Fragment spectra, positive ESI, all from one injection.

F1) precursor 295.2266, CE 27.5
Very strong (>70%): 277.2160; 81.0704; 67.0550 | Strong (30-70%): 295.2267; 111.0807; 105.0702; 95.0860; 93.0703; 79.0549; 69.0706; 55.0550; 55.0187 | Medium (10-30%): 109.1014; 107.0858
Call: The ion is C18H31O3+.
Fragment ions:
295.2267 precursor
277.2160 C18H29O2+ (H2O lost)
111.0807 C7H11O+
109.1014 C8H13+
107.0858 C8H11+
105.0702 C8H9+
95.0860 C7H11+
93.0703 C7H9+
81.0704 C6H9+
79.0549 C6H7+
69.0706 C5H9+
67.0550 C5H7+
55.0550 C4H7+
55.0187 C3H3O+

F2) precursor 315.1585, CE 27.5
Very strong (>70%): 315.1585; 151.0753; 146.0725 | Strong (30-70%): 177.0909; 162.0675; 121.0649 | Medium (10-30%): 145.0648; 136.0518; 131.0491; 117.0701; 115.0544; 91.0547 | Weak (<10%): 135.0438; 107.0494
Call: Likely formula C19H22O4 ([M+H]+, ion C19H23O4+).
Fragment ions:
315.1585 precursor
177.0909 C11H13O2+
162.0675 C10H10O2+•
151.0753 C9H11O2+
146.0725 C10H10O+•
145.0648 C10H9O+
136.0518 C8H8O2+•
135.0438 C8H7O2+
131.0491 C9H7O+
121.0649 C8H9O+
117.0701 C9H9+
115.0544 C9H7+
107.0494 C7H7O+
91.0547 C7H7+
Ranked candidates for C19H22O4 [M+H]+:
4-[3-(3,4-dimethoxyphenyl)prop-1-enyl]-1,2-dimethoxybenzene, COc1ccc(C=CCc2ccc(OC)c(OC)c2)cc1OC, p=0.18
COc1ccc(C2CC2c2ccc(OC)c(OC)c2)cc1OC, p=0.07
COc1cc(CC=Cc2ccc(OC)c(OC)c2)cc(OC)c1, p=0.04
1-[1-(3,4-dimethoxyphenyl)prop-1-enyl]-3,5-dimethoxybenzene, CC=C(c1cc(OC)cc(OC)c1)c1ccc(OC)c(OC)c1, p=0.03
other, p=0.68

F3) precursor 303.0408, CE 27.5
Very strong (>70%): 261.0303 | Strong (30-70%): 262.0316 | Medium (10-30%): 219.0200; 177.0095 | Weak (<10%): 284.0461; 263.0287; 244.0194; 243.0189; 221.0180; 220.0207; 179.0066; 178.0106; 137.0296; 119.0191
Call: No annotation.

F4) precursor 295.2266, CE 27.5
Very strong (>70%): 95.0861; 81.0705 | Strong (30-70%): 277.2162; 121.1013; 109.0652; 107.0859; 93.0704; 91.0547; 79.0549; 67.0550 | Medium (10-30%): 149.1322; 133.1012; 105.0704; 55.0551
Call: The ion is C18H31O3+.
Fragment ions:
277.2162 C18H29O2+ (H2O lost)
149.1322 C11H17+
133.1012 C10H13+
121.1013 C9H13+
109.0652 C7H9O+
107.0859 C8H11+
105.0704 C8H9+
95.0861 C7H11+
93.0704 C7H9+
91.0547 C7H7+
81.0705 C6H9+
79.0549 C6H7+
67.0550 C5H7+
55.0551 C4H7+

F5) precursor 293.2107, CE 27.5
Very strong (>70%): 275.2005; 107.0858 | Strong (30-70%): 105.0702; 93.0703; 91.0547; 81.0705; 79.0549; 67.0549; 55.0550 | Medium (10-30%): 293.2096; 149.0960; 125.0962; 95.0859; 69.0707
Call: The ion is C18H29O3+.
Fragment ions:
293.2096 precursor
275.2005 C18H27O2+ (H2O lost)
149.0960 C10H13O+
125.0962 C8H13O+
107.0858 C8H11+
105.0702 C8H9+
95.0859 C7H11+
93.0703 C7H9+
91.0547 C7H7+
81.0705 C6H9+
79.0549 C6H7+
69.0707 C5H9+
67.0549 C5H7+
55.0550 C4H7+

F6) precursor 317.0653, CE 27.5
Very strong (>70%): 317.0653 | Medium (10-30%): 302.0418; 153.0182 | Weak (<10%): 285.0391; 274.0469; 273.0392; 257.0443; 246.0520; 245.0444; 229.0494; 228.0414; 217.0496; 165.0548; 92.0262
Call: The ion is C16H13O7+.
Fragment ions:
317.0653 precursor
302.0418 C15H10O7+•
285.0391 C15H9O6+ (CH4O lost)
274.0469 C14H10O6+•
273.0392 C14H9O6+ (C2H4O lost)
257.0443 C14H9O5+ (C2H4O2 lost)
246.0520 C13H10O5+•
245.0444 C13H9O5+ (C3H4O2 lost)
229.0494 C13H9O4+ (C3H4O3 lost)
228.0414 C13H8O4+•
217.0496 C12H9O4+
165.0548 C9H9O3+
153.0182 C7H5O4+
92.0262 C6H4O+•

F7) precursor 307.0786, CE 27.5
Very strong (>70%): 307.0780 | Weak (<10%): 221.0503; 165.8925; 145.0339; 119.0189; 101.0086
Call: Not annotated.

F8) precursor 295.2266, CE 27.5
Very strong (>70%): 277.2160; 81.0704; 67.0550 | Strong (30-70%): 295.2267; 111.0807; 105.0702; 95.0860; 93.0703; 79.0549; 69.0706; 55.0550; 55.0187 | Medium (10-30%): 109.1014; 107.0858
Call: The ion is C18H31O3+.
Fragment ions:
295.2267 precursor
277.2160 C18H29O2+ (H2O lost)
111.0807 C7H11O+
109.1014 C8H13+
107.0858 C8H11+
105.0702 C8H9+
95.0860 C7H11+
93.0703 C7H9+
81.0704 C6H9+
79.0549 C6H7+
69.0706 C5H9+
67.0550 C5H7+
55.0550 C4H7+
55.0187 C3H3O+

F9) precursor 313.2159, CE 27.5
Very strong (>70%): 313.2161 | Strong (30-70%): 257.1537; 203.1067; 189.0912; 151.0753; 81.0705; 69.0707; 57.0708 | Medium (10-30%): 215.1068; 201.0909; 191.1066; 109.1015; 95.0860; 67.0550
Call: The ion is C21H29O2+.
Fragment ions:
313.2161 precursor
257.1537 C17H21O2+ (C4H8 lost)
215.1068 C14H15O2+ (C7H14 lost)
203.1067 C13H15O2+
201.0909 C13H13O2+
191.1066 C12H15O2+
189.0912 C12H13O2+
151.0753 C9H11O2+
109.1015 C8H13+
95.0860 C7H11+
81.0705 C6H9+
69.0707 C5H9+
67.0550 C5H7+
57.0708 C4H9+

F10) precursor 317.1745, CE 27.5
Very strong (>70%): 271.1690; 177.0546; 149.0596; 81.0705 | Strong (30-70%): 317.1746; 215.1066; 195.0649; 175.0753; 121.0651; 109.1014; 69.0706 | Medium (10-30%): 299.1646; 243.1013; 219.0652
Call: The ion is C19H25O4+.
Fragment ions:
317.1746 precursor
299.1646 C19H23O3+ (H2O lost)
271.1690 C18H23O2+ (CH2O2 lost)
243.1013 C15H15O3+ (C4H10O lost)
219.0652 C12H11O4+ (C7H14 lost)
215.1066 C14H15O2+
195.0649 C10H11O4+
177.0546 C10H9O3+
175.0753 C11H11O2+
149.0596 C9H9O2+
121.0651 C8H9O+
109.1014 C8H13+
81.0705 C6H9+
69.0706 C5H9+

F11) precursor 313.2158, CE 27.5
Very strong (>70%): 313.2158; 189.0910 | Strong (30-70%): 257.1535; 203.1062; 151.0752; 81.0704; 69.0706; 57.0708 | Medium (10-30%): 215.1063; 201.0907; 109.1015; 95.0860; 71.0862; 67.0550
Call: The ion is C21H29O2+.
Fragment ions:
313.2158 precursor
257.1535 C17H21O2+ (C4H8 lost)
215.1063 C14H15O2+ (C7H14 lost)
203.1062 C13H15O2+
201.0907 C13H13O2+
189.0910 C12H13O2+
151.0752 C9H11O2+
109.1015 C8H13+
95.0860 C7H11+
81.0704 C6H9+
71.0862 C5H11+
69.0706 C5H9+
67.0550 C5H7+
57.0708 C4H9+

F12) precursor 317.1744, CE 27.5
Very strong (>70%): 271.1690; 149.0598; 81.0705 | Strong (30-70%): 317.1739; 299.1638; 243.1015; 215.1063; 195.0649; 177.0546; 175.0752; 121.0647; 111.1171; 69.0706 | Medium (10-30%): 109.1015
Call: The ion is C19H25O4+.
Fragment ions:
317.1739 precursor
299.1638 C19H23O3+ (H2O lost)
271.1690 C18H23O2+ (CH2O2 lost)
243.1015 C15H15O3+ (C4H10O lost)
215.1063 C14H15O2+
195.0649 C10H11O4+
177.0546 C10H9O3+
175.0752 C11H11O2+
149.0598 C9H9O2+
121.0647 C8H9O+
111.1171 C8H15+
109.1015 C8H13+
81.0705 C6H9+
69.0706 C5H9+

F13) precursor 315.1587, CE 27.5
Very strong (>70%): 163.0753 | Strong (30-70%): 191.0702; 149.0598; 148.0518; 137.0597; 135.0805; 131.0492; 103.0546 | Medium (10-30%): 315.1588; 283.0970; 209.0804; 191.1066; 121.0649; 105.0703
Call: The ion is C19H23O4+.
Fragment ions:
315.1588 precursor
209.0804 C11H13O4+
191.1066 C12H15O2+
191.0702 C11H11O3+
163.0753 C10H11O2+
149.0598 C9H9O2+
148.0518 C9H8O2+•
137.0597 C8H9O2+
135.0805 C9H11O+
131.0492 C9H7O+
121.0649 C8H9O+
105.0703 C8H9+
103.0546 C8H7+

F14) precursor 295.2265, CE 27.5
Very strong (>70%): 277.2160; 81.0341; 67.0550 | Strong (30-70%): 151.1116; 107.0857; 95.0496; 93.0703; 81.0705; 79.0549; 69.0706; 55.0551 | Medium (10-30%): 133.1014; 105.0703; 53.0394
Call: The ion is C18H31O3+.
Fragment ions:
277.2160 C18H29O2+ (H2O lost)
151.1116 C10H15O+
133.1014 C10H13+
107.0857 C8H11+
105.0703 C8H9+
95.0496 C6H7O+
93.0703 C7H9+
81.0705 C6H9+
81.0341 C5H5O+
79.0549 C6H7+
69.0706 C5H9+
67.0550 C5H7+
55.0551 C4H7+
53.0394 C4H5+

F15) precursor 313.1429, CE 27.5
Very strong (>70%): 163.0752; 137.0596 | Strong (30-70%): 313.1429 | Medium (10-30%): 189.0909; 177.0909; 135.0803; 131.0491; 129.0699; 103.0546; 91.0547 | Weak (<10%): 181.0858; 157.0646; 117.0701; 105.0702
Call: The ion is C19H21O4+.
Fragment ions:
313.1429 precursor
189.0909 C12H13O2+
181.0858 C10H13O3+
177.0909 C11H13O2+
163.0752 C10H11O2+
157.0646 C11H9O+
137.0596 C8H9O2+
135.0803 C9H11O+
131.0491 C9H7O+
129.0699 C10H9+
117.0701 C9H9+
105.0702 C8H9+
103.0546 C8H7+
91.0547 C7H7+

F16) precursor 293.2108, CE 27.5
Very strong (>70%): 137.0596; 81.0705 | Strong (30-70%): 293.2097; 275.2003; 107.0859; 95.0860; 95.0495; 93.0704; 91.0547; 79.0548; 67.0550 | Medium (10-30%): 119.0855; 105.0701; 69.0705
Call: The ion is C18H29O3+.
Fragment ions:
293.2097 precursor
275.2003 C18H27O2+ (H2O lost)
137.0596 C8H9O2+
119.0855 C9H11+
107.0859 C8H11+
105.0701 C8H9+
95.0860 C7H11+
95.0495 C6H7O+
93.0704 C7H9+
91.0547 C7H7+
81.0705 C6H9+
79.0548 C6H7+
69.0705 C5H9+
67.0550 C5H7+

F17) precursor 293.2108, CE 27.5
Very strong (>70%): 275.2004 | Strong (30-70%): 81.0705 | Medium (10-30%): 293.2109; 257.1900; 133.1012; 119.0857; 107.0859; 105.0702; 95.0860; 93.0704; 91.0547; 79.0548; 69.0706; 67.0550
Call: Likely formula C18H28O3 ([M+H]+, ion C18H29O3+).
Fragment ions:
293.2109 precursor
275.2004 C18H27O2+ (H2O lost)
257.1900 C18H25O+ (2 H2O lost)
133.1012 C10H13+
119.0857 C9H11+
107.0859 C8H11+
105.0702 C8H9+
95.0860 C7H11+
93.0704 C7H9+
91.0547 C7H7+
81.0705 C6H9+
79.0548 C6H7+
69.0706 C5H9+
67.0550 C5H7+

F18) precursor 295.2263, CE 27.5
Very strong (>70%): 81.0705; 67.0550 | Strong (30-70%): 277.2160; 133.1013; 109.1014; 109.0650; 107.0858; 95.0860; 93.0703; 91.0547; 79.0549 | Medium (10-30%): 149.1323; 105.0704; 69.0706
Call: The ion is C18H31O3+.
Fragment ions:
277.2160 C18H29O2+ (H2O lost)
149.1323 C11H17+
133.1013 C10H13+
109.1014 C8H13+
109.0650 C7H9O+
107.0858 C8H11+
105.0704 C8H9+
95.0860 C7H11+
93.0703 C7H9+
91.0547 C7H7+
81.0705 C6H9+
79.0549 C6H7+
69.0706 C5H9+
67.0550 C5H7+

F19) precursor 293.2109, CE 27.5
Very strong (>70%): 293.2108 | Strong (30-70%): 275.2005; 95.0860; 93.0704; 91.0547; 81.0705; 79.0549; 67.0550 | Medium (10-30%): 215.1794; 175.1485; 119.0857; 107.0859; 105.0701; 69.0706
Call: The ion is C18H29O3+. Class: Fatty Acyls.
Fragment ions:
293.2108 precursor
275.2005 C18H27O2+ (H2O lost)
215.1794 C16H23+ (C2H6O3 lost)
175.1485 C13H19+
119.0857 C9H11+
107.0859 C8H11+
105.0701 C8H9+
95.0860 C7H11+
93.0704 C7H9+
91.0547 C7H7+
81.0705 C6H9+
79.0549 C6H7+
69.0706 C5H9+
67.0550 C5H7+

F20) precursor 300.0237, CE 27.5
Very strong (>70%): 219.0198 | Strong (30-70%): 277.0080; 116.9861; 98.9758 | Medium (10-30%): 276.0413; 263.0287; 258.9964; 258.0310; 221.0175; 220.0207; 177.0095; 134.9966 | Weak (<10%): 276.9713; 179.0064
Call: Not annotated.

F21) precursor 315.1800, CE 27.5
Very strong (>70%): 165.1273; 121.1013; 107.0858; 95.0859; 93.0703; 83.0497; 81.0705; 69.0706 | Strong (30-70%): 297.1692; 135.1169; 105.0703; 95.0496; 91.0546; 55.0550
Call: The ion is C16H27O6+. Class: Prenol lipids.
Fragment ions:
297.1692 C16H25O5+ (H2O lost)
165.1273 C11H17O+
135.1169 C10H15+
121.1013 C9H13+
107.0858 C8H11+
105.0703 C8H9+
95.0859 C7H11+
95.0496 C6H7O+
93.0703 C7H9+
91.0546 C7H7+
83.0497 C5H7O+
81.0705 C6H9+
69.0706 C5H9+
55.0550 C4H7+

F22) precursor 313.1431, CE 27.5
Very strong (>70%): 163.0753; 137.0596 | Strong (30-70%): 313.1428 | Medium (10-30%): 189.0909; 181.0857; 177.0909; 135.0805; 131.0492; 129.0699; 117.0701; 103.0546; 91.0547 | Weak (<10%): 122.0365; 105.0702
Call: The ion is C19H21O4+.
Fragment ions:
313.1428 precursor
189.0909 C12H13O2+
181.0857 C10H13O3+
177.0909 C11H13O2+
163.0753 C10H11O2+
137.0596 C8H9O2+
135.0805 C9H11O+
131.0492 C9H7O+
129.0699 C10H9+
117.0701 C9H9+
105.0702 C8H9+
103.0546 C8H7+
91.0547 C7H7+

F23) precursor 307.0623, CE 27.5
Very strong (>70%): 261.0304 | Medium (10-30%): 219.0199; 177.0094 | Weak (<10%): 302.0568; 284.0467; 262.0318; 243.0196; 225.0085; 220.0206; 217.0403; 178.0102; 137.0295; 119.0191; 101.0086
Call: No annotation.

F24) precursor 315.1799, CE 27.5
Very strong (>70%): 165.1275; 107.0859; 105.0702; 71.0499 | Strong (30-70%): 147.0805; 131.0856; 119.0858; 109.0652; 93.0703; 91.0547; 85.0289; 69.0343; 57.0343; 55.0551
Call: The ion is C16H27O6+.
Fragment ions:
165.1275 C11H17O+
147.0805 C10H11O+
131.0856 C10H11+
119.0858 C9H11+
109.0652 C7H9O+
107.0859 C8H11+
105.0702 C8H9+
93.0703 C7H9+
91.0547 C7H7+
85.0289 C4H5O2+
71.0499 C4H7O+
69.0343 C4H5O+
57.0343 C3H5O+
55.0551 C4H7+

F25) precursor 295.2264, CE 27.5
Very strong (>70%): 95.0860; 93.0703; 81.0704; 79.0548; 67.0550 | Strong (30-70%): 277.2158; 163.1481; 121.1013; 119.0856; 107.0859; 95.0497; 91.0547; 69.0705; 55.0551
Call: The ion is C18H31O3+.
Fragment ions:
277.2158 C18H29O2+ (H2O lost)
163.1481 C12H19+
121.1013 C9H13+
119.0856 C9H11+
107.0859 C8H11+
95.0860 C7H11+
95.0497 C6H7O+
93.0703 C7H9+
91.0547 C7H7+
81.0704 C6H9+
79.0548 C6H7+
69.0705 C5H9+
67.0550 C5H7+
55.0551 C4H7+

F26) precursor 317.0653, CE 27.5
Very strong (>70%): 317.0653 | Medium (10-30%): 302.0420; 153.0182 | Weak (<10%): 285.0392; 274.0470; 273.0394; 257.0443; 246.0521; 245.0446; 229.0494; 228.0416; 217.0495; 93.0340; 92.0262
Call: The ion is C16H13O7+. Class: Flavonoids.
Fragment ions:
317.0653 precursor
302.0420 C15H10O7+•
285.0392 C15H9O6+ (CH4O lost)
274.0470 C14H10O6+•
273.0394 C14H9O6+ (C2H4O lost)
257.0443 C14H9O5+ (C2H4O2 lost)
246.0521 C13H10O5+•
245.0446 C13H9O5+ (C3H4O2 lost)
229.0494 C13H9O4+ (C3H4O3 lost)
228.0416 C13H8O4+•
217.0495 C12H9O4+
153.0182 C7H5O4+
93.0340 C6H5O+
92.0262 C6H4O+•

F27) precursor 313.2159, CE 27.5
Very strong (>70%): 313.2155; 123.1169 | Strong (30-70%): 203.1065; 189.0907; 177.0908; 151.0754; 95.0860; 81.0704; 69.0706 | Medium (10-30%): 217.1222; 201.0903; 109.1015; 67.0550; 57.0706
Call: The ion is C21H29O2+.
Fragment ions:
313.2155 precursor
217.1222 C14H17O2+ (C7H12 lost)
203.1065 C13H15O2+
201.0903 C13H13O2+
189.0907 C12H13O2+
177.0908 C11H13O2+
151.0754 C9H11O2+
123.1169 C9H15+
109.1015 C8H13+
95.0860 C7H11+
81.0704 C6H9+
69.0706 C5H9+
67.0550 C5H7+
57.0706 C4H9+

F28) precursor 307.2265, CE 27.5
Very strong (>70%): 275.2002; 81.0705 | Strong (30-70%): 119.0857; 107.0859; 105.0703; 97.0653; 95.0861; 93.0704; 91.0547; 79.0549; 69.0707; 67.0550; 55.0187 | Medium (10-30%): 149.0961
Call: The ion is C19H31O3+.
Fragment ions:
275.2002 C18H27O2+ (CH4O lost)
149.0961 C10H13O+
119.0857 C9H11+
107.0859 C8H11+
105.0703 C8H9+
97.0653 C6H9O+
95.0861 C7H11+
93.0704 C7H9+
91.0547 C7H7+
81.0705 C6H9+
79.0549 C6H7+
69.0707 C5H9+
67.0550 C5H7+
55.0187 C3H3O+

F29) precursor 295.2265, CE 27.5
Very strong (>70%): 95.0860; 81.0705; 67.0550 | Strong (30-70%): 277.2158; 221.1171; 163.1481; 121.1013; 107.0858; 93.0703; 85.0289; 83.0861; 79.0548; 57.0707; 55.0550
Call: The ion is C18H31O3+.
Fragment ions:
277.2158 C18H29O2+ (H2O lost)
163.1481 C12H19+
121.1013 C9H13+
107.0858 C8H11+
95.0860 C7H11+
93.0703 C7H9+
85.0289 C4H5O2+
83.0861 C6H11+
81.0705 C6H9+
79.0548 C6H7+
67.0550 C5H7+
57.0707 C4H9+
55.0550 C4H7+

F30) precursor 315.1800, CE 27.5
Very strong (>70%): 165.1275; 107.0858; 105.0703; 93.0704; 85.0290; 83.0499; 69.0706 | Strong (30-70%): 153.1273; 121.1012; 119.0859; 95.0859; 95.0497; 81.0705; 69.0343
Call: The ion is C16H27O6+. Class: Prenol lipids.
Fragment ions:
165.1275 C11H17O+
153.1273 C10H17O+
121.1012 C9H13+
119.0859 C9H11+
107.0858 C8H11+
105.0703 C8H9+
95.0859 C7H11+
95.0497 C6H7O+
93.0704 C7H9+
85.0290 C4H5O2+
83.0499 C5H7O+
81.0705 C6H9+
69.0706 C5H9+
69.0343 C4H5O+

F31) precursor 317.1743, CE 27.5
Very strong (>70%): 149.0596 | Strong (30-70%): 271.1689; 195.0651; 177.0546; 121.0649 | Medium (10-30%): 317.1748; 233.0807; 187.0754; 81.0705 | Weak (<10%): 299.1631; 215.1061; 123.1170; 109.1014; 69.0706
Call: The ion is C19H25O4+.
Fragment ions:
317.1748 precursor
271.1689 C18H23O2+ (CH2O2 lost)
233.0807 C13H13O4+ (C6H12 lost)
215.1061 C14H15O2+
195.0651 C10H11O4+
187.0754 C12H11O2+
177.0546 C10H9O3+
149.0596 C9H9O2+
123.1170 C9H15+
121.0649 C8H9O+
109.1014 C8H13+
81.0705 C6H9+
69.0706 C5H9+

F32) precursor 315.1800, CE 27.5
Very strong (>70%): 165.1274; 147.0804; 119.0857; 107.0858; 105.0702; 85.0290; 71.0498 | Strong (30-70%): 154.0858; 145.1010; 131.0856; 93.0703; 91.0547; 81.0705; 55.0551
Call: The ion is C16H27O6+.
Fragment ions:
165.1274 C11H17O+
147.0804 C10H11O+
145.1010 C11H13+
131.0856 C10H11+
119.0857 C9H11+
107.0858 C8H11+
105.0702 C8H9+
93.0703 C7H9+
91.0547 C7H7+
85.0290 C4H5O2+
81.0705 C6H9+
71.0498 C4H7O+
55.0551 C4H7+

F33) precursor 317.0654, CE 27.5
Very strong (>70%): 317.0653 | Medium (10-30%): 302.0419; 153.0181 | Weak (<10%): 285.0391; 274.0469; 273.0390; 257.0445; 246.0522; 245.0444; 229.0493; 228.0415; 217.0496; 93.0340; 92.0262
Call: The ion is C16H13O7+.
Fragment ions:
317.0653 precursor
302.0419 C15H10O7+•
285.0391 C15H9O6+ (CH4O lost)
274.0469 C14H10O6+•
273.0390 C14H9O6+ (C2H4O lost)
257.0445 C14H9O5+ (C2H4O2 lost)
246.0522 C13H10O5+•
245.0444 C13H9O5+ (C3H4O2 lost)
229.0493 C13H9O4+ (C3H4O3 lost)
228.0415 C13H8O4+•
217.0496 C12H9O4+
153.0181 C7H5O4+
93.0340 C6H5O+
92.0262 C6H4O+•

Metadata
Species named by the depositors: Cinnamomum camphora
Acquired on: Q Exactive
Project: Reference metabolome of Cinnamomum camphora, several tissues, redundant spectra removed
